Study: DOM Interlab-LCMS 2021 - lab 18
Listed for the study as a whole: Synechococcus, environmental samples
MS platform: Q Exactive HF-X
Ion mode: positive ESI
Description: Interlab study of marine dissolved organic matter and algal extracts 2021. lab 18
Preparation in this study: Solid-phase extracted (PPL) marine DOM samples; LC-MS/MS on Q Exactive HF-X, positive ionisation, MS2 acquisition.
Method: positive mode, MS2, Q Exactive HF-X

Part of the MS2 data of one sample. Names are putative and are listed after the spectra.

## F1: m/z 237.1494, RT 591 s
81.071 33 = C6H9+ loss of C8H12O3 | 83.050 33 = C5H7O+ loss of C9H14O2 | 93.070 22 = C7H9+ loss of C7H12O3 | 95.086 41 = C7H11+ loss of C7H10O3 | 111.044 100 = C6H7O2+ loss of C8H14O
121.101 28 | 163.148 22 = C12H19+ loss of C2H2O3 | 181.159 62 = C12H21O+ loss of C2O2 | 209.154 23 = C13H21O2+ loss of CO | 237.149 85 = C14H21O3+ precursor
## F2: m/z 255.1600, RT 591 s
81.071 13 = C6H9+ loss of C8H14O4 | 83.050 18 = C5H7O+ loss of C9H16O3 | 95.086 19 = C7H11+ loss of C7H12O4 | 111.044 49 = C6H7O2+ loss of C8H16O2 | 121.101 16
163.148 23 = C12H19+ loss of C2H4O4 | 181.159 100 = C12H21O+ loss of C2H2O3 | 209.154 25 = C13H21O2+ loss of CH2O2 | 237.149 61 = C14H21O3+ loss of H2O | 255.159 65 = C14H23O4+ precursor
## F3: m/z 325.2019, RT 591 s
57.071 57 = C4H9+ | 149.096 54 = C10H13O+ loss of C8H16O4 | 191.107 27 = C12H15O2+ loss of C6H14O3 | 229.159 47 = C16H21O+ loss of C2H8O4 | 247.169 35 = C16H23O2+ loss of C2H6O3
257.154 25 = C17H21O2+ loss of CH8O3 | 275.164 80 = C17H23O3+ loss of CH6O2 | 279.196 100 = C17H27O3+ loss of CH2O2 | 293.175 42 = C17H25O4+ loss of CH4O | 323.183 84
## F4: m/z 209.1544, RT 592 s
81.071 13 = C6H9+ loss of C7H12O2 | 93.070 16 = C7H9+ loss of C6H12O2 | 95.086 17 = C7H11+ loss of C6H10O2 | 107.086 14 = C8H11+ loss of C5H10O2 | 111.044 36 = C6H7O2+ loss of C7H14
125.060 14 = C7H9O2+ loss of C6H12 | 139.075 13 = C8H11O2+ loss of C5H10 | 149.133 25 = C11H17+ loss of C2H4O2 | 191.143 15 = C13H19O+ loss of H2O | 209.154 100 = C13H21O2+ precursor
## F5: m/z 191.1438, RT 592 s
131.086 10 = C10H11+ loss of C3H8O | 135.081 34 = C9H11O+ loss of C4H8 | 145.101 12 = C11H13+ loss of C2H6O | 147.117 9 = C11H15+ loss of C2H4O | 149.023 16
149.096 20 = C10H13O+ loss of C3H6 | 163.112 11 = C11H15O+ loss of C2H4 | 173.133 12 = C13H17+ loss of H2O | 189.128 12 | 191.143 100 = C13H19O+ precursor

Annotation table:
F1 (237.1494): Ion formula C14H21O3+; adduct and structure open. Co-elutes with F2, which gives this ion as a fragment: possibly formed in the source.
F2 (255.1600): Ion formula C14H23O4+; adduct and structure open. Confidence 1.00.
F3 (325.2019): Likely formula C18H28O5 ([M+H]+, ion C18H29O5+). Confidence 0.94.
F4 (209.1544): Ion formula C13H21O2+; adduct and structure open. Confidence 1.00. Possibly an in-source product of F1.
F5 (191.1438): Ion formula C13H19O+; adduct and structure open.
